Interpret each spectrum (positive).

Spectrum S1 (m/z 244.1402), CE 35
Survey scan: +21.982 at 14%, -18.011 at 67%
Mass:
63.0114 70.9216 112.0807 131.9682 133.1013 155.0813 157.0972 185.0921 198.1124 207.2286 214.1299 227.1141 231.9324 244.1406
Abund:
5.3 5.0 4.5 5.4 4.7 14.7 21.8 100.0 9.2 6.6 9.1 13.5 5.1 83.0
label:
- - - - - [C7H11N2O2+ (loss of C2H7N3O)] [C7H13N2O2+ (loss of C2H5N3O)] [C8H13N2O3+ (loss of CH5N3)] - - [C8H16N5O2+ (loss of CH2O)] [C9H15N4O3+ (loss of NH3)] - [C9H18N5O3+ precursor]
C9H18N5O3+; most likely C9H17N5O3 as [M+H]+. No structure assigned. Likely class: Carboxylic acids and derivatives. Estimated probability 0.95. Retention 18.1 min.
Possible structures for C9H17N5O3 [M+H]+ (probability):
N=C(N)NCCCC1NC(=O)C(CO)NC1=O (in silico) 11%
none of these 89%

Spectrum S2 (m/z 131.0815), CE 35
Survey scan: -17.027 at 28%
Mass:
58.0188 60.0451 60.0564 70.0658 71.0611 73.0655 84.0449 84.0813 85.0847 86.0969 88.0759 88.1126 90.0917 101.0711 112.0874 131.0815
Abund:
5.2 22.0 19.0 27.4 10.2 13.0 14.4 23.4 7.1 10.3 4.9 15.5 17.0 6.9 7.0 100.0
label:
- [C2H6NO+ (loss of C3H5NO)] - [C4H8N+ (loss of CH3NO2)] [C3H7N2+ (loss of C2H4O2)] [C4H9O+ (loss of CH2N2O)] [C4H6NO+ (loss of CH5NO)] - - - [C4H10NO+ (loss of HNCO)] - - [C4H9N2O+ (loss of CH2O)] - [C5H11N2O2+ precursor]
The ion is C5H11N2O2+. Estimated probability 0.94. Retention 18.1 min.

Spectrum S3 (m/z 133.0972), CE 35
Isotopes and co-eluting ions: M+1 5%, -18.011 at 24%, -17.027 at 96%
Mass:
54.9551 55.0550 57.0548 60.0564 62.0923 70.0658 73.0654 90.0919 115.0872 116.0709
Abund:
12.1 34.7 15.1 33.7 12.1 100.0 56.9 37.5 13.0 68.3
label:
- [C4H7+ (loss of CH6N2O2)] - - - [C4H8N+ (loss of CH5NO2)] [C4H9O+ (loss of CH4N2O)] [C4H12NO+ (loss of HNCO)] [C5H11N2O+ (loss of H2O)] [C5H10NO2+ (loss of NH3)]
C5H13N2O2+; most likely C5H12N2O2 as [M+H]+. No structure assigned. Estimated probability 0.77. Retention 18.1 min.
Possible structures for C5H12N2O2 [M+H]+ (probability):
Ornithine, NCCCC(N)C(=O)O 34%
(2-amino-2-methylpropyl) carbamate, CC(C)(N)COC(N)=O 4%
none of these 62%

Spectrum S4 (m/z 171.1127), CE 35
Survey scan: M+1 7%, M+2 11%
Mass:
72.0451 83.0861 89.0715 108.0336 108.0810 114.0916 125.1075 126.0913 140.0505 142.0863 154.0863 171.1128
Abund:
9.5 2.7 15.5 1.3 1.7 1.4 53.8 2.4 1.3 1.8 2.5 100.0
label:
[C3H6NO+ (loss of C5H9NO)] [C6H11+ (loss of C2H4N2O2)] [C3H9N2O+ (loss of C5H6O)] - - - [C7H13N2+ (loss of CH2O2)] [C7H12NO+ (loss of CH3NO)] - - [C8H12NO2+ (loss of NH3)] [C8H15N2O2+ precursor]
The ion is C8H15N2O2+. Estimated probability 0.99. Retention 18.1 min.

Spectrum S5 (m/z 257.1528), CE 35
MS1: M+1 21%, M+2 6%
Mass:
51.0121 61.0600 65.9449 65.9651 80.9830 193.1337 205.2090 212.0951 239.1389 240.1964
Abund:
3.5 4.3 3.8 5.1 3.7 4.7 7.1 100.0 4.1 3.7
Unassigned. Retention 18.1 min.

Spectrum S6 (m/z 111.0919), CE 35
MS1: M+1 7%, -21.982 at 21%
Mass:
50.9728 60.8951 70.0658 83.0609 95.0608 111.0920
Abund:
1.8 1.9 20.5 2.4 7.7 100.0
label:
- - [C4H8N+ (loss of C2H3N)] [C4H7N2+ (loss of C2H4)] [C5H7N2+ (loss of CH4)] [C6H11N2+ precursor]
The ion is C6H11N2+. Estimated probability 0.99. Retention 18.2 min.

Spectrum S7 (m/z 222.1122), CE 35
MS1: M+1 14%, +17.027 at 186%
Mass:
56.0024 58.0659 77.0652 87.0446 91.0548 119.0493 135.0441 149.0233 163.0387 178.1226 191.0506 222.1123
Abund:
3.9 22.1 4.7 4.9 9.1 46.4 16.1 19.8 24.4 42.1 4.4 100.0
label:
- [C3H8N+] - [C4H7O2+] [C7H7+] [C8H7O+] [C8H7O2+ (loss of C4H9NO)] [C8H5O3+ (loss of C4H11N)] [C9H7O3+ (loss of C3H9N)] [C11H16NO+ (loss of CO2)] - [C12H16NO3+ precursor]
The ion is C12H16NO3+. Estimated probability 1.00. Retention 18.2 min.
Possible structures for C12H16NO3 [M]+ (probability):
C[N+](C)(C)CC(=O)c1ccc(C(=O)O)cc1 (in silico) 9%
C[N+](C)(C)C(C(=O)O)C(=O)c1ccccc1 (in silico) 7%
none of these 84%

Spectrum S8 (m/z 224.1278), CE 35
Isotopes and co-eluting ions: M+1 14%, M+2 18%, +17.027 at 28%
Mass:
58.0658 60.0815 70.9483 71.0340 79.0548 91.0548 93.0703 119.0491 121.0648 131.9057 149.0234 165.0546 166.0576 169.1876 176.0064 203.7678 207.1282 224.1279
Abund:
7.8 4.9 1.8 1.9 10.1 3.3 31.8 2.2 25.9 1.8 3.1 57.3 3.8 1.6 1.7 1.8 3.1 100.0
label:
[C3H8N+] [C3H10N+] - - [C6H7+] [C7H7+] [C7H9+] - [C8H9O+] - - [C9H9O3+ (loss of C3H9N)] - - - - - [C12H18NO3+ precursor]
The ion is C12H18NO3+. Estimated probability 1.00. Retention 18.2 min.
Possible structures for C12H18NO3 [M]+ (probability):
tyrosine betaine, C[N+](C)(C)C(Cc1ccc(O)cc1)C(=O)O 10%
C[N+](C)(C)CC(OC(=O)O)c1ccccc1 (in silico) 5%
none of these 85%

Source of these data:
Sample origin: Bacteroides fragilis
Acquired on: Thermo Q-Exactive HF
Sample metadata: strain: ATCC 25285; treatment: 13C-labelled inulin tracer; method: HILIC-HRMS; material: microbial cells; time: 24 h
Dataset: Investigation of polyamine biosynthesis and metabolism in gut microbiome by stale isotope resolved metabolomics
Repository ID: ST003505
